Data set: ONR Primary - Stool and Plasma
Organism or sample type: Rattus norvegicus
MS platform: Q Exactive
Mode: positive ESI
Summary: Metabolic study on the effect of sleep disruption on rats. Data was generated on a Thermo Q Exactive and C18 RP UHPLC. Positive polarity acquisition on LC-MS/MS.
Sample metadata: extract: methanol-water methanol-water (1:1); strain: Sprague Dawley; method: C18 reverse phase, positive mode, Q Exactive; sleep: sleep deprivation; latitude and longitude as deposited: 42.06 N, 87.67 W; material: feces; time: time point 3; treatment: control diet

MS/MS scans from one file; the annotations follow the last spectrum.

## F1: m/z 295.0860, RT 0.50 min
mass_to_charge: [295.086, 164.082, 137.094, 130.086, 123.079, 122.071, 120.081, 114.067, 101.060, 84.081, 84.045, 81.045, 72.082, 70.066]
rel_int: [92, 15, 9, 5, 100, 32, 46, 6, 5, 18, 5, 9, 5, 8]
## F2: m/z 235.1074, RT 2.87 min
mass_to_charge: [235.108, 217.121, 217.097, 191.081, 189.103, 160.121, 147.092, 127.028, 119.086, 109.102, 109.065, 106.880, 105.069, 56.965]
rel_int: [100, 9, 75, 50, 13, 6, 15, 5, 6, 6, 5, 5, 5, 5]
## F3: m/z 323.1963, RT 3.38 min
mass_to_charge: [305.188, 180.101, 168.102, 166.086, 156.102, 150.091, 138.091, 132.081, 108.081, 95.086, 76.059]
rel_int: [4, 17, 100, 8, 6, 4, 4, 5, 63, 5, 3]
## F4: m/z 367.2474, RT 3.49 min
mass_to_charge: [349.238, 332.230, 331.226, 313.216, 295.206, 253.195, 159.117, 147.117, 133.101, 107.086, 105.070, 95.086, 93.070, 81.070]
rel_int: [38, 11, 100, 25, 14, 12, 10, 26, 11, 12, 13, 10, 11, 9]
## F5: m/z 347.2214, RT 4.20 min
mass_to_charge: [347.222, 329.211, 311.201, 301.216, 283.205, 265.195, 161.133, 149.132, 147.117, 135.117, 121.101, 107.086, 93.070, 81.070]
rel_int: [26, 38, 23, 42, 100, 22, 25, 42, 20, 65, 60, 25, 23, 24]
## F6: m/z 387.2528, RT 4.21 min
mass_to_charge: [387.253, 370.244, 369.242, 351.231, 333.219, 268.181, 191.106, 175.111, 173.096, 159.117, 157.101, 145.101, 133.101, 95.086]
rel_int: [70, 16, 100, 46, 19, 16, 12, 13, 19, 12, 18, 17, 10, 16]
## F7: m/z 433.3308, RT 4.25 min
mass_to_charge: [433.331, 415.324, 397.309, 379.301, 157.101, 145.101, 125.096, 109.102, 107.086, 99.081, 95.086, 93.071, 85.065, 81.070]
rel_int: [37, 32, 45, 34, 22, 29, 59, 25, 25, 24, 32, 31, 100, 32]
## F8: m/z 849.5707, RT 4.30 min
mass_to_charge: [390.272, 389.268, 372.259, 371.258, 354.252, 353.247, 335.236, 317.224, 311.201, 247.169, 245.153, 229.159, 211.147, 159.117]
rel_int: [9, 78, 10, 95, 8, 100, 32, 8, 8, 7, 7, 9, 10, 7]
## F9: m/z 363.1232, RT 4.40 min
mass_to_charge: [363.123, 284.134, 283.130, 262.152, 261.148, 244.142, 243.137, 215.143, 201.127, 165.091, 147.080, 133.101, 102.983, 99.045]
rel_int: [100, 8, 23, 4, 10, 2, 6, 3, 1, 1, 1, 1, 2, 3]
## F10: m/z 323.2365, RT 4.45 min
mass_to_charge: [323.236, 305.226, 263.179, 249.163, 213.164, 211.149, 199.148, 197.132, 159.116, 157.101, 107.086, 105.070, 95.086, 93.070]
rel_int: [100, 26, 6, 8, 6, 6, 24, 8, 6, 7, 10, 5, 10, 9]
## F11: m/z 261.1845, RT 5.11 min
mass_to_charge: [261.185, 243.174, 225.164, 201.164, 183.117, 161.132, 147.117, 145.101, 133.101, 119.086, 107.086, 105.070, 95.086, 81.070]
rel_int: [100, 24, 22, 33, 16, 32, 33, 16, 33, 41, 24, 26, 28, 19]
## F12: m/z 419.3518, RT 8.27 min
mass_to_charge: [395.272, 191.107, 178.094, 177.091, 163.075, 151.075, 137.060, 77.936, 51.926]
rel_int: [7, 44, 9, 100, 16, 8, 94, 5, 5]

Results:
F1 (295.0860): Likely formula C12H14N4O3S ([M+H]+, ion C12H15N4O3S+).
Structure candidates for C12H14N4O3S [M+H]+, most likely first: Cc1ncc(Cn2c(C)c(CC(=O)O)sc2=O)c(N)n1 (in silico) 13%; not listed 87%
Peak assignments: 295.086 precursor; 164.082 C8H10N3O+; 130.086 C6H12NO2+; 123.079 C6H9N3+•; 122.071 C6H8N3+; 120.081 C8H10N+; 114.067 C4H8N3O+; 101.060 C5H9O2+; 84.081 C5H10N+; 84.045 C4H6NO+; 81.045 C4H5N2+; 72.082 C4H10N+; 70.066 C4H8N+
F2 (235.1074): Likely formula C12H14N2O3 ([M+H]+, ion C12H15N2O3+).
Structure candidates for C12H14N2O3 [M+H]+, most likely first: 4-(2-hydroxyethyl)-6,7-dimethyl-1H-quinoxaline-2,3-dione, Cc1cc2[nH]c(=O)c(=O)n(CCO)c2cc1C 29%; not listed 71%
Peak assignments: 235.108 precursor; 217.097 C12H13N2O2+; 191.081 C10H11N2O2+; 189.103 C11H13N2O+; 147.092 C9H11N2+; 119.086 C9H11+; 109.102 C8H13+; 109.065 C7H9O+; 105.069 C8H9+
F3 (323.1963): Ion formula probably C17H27N2O4+.
Peak assignments: 180.101 C10H14NO2+; 168.102 C9H14NO2+; 166.086 C9H12NO2+; 156.102 C8H14NO2+; 150.091 C9H12NO+; 138.091 C8H12NO+; 132.081 C9H10N+; 108.081 C7H10N+; 95.086 C7H11+
F4 (367.2474): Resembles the [M+H-H2O]+ spectrum of aphidicolin (CC1(CO)C(O)CCC2(C)C1CCC1CC3CC12CCC3(O)CO, m/z 321.2424); the precursor differs by +CH2O2. Ion formula C21H35O5+. The link is tentative.
Peak assignments: 349.238 C21H33O4+; 331.226 C21H31O3+; 313.216 C21H29O2+; 159.117 C12H15+; 147.117 C11H15+; 133.101 C10H13+; 107.086 C8H11+; 105.070 C8H9+; 95.086 C7H11+; 93.070 C7H9+; 81.070 C6H9+
F5 (347.2214): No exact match. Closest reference: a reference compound, C=C1CCC2C(C)(C(=O)O)CCCC2(C)C1CCC(=CCO)CO ([M+H-H2O]+ 319.2268), shifted by +27.9949 (+CO). Ion formula C21H31O4+. The scaffold is a hypothesis.
Peak assignments: 347.222 precursor; 329.211 C21H29O3+; 311.201 C21H27O2+; 301.216 C20H29O2+; 283.205 C20H27O+; 161.133 C12H17+; 149.132 C11H17+; 147.117 C11H15+; 135.117 C10H15+; 121.101 C9H13+; 107.086 C8H11+; 93.070 C7H9+; 81.070 C6H9+
F6 (387.2528): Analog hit: 3a,4b,7a-trihydroxy-5b-cholanoic acid | CC(CCC(=O)O)C1CCC2C3C(O)CC4C(O)C(O)CCC4(C)C3CCC12C | [M+H-2H2O]+ | delta +13.9793 | +O -H2. That gives C24H35O4+. The scaffold is a hypothesis.
Peak assignments: 387.253 precursor; 369.242 C24H33O3+; 351.231 C24H31O2+; 191.106 C12H15O2+; 175.111 C12H15O+; 173.096 C12H13O+; 159.117 C12H15+; 157.101 C12H13+; 145.101 C11H13+; 133.101 C10H13+; 95.086 C7H11+
F7 (433.3308): The ion is C27H45O4+. Class: Steroids and steroid derivatives.
Peak assignments: 433.331 precursor; 397.309 C27H41O2+; 379.301 C27H39O+; 157.101 C12H13+; 145.101 C11H13+; 125.096 C8H13O+; 109.102 C8H13+; 107.086 C8H11+; 99.081 C6H11O+; 95.086 C7H11+; 93.071 C7H9+; 85.065 C5H9O+; 81.070 C6H9+
F8 (849.5707): The ion is C48H81O12+.
Structure candidates for C24H40O6 [2M+H]+, most likely first: CC(CCC(=O)O)C1CCC2C3C(O)C(O)C4CC(O)CCC4(C)C3CC(O)C12C 30%; 1beta-Hydroxycholic acid, CC(CCC(=O)O)C1CCC2C3C(O)CC4CC(O)CC(O)C4(C)C3CC(O)C12C 7%; 2b-Hydroxycholate, CC(CCC(=O)O)C1CCC2C3C(O)CC4CC(O)C(O)CC4(C)C3CC(O)C12C 6%; CC(CCC(=O)O)C1CCC2C3C(O)CC4(O)CC(O)CCC4(C)C3CC(O)C12C 4%; not listed 53%
Peak assignments: 389.268 C24H37O4+; 371.258 C24H35O3+; 353.247 C24H33O2+; 335.236 C24H31O+; 311.201 C21H27O2+; 247.169 C16H23O2+; 245.153 C16H21O2+; 229.159 C16H21O+; 159.117 C12H15+
F9 (363.1232): Likely formula C17H24O5S ([M+Na]+, ion C17H24NaO5S+). Another ion of the same compound would help confirm this.
Peak assignments: 363.123 precursor; 283.130 C16H20NaO3+; 261.148 C16H21O3+; 243.137 C16H19O2+; 215.143 C15H19O+; 165.091 C10H13O2+; 102.983 CH4NaO2S+; 99.045 C5H7O2+
F10 (323.2365): Ion formula probably C23H31O+.
Peak assignments: 323.236 precursor; 305.226 C23H29+; 263.179 C20H23+; 213.164 C16H21+; 199.148 C15H19+; 197.132 C15H17+; 159.116 C12H15+; 157.101 C12H13+; 107.086 C8H11+; 105.070 C8H9+; 95.086 C7H11+; 93.070 C7H9+
F11 (261.1845): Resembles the [M+H-H2O]+ spectrum of Walleminone (C=C1CC(O)C(O)C(C)C(=O)CC2C1CC2(C)C, m/z 235.1693); the precursor differs by +C2H2. Ion formula C17H25O2+. Likely change: C2H2 more (two carbons and a double bond). Treat the relationship as a lead only.
Peak assignments: 261.185 precursor; 243.174 C17H23O+; 225.164 C17H21+; 201.164 C15H21+; 183.117 C14H15+; 161.132 C12H17+; 147.117 C11H15+; 145.101 C11H13+; 133.101 C10H13+; 119.086 C9H11+; 107.086 C8H11+; 105.070 C8H9+; 95.086 C7H11+; 81.070 C6H9+
F12 (419.3518): The ion is C27H47O3+. Class: Prenol lipids.
Peak assignments: 191.107 C12H15O2+; 177.091 C11H13O2+; 163.075 C10H11O2+; 151.075 C9H11O2+; 137.060 C8H9O2+
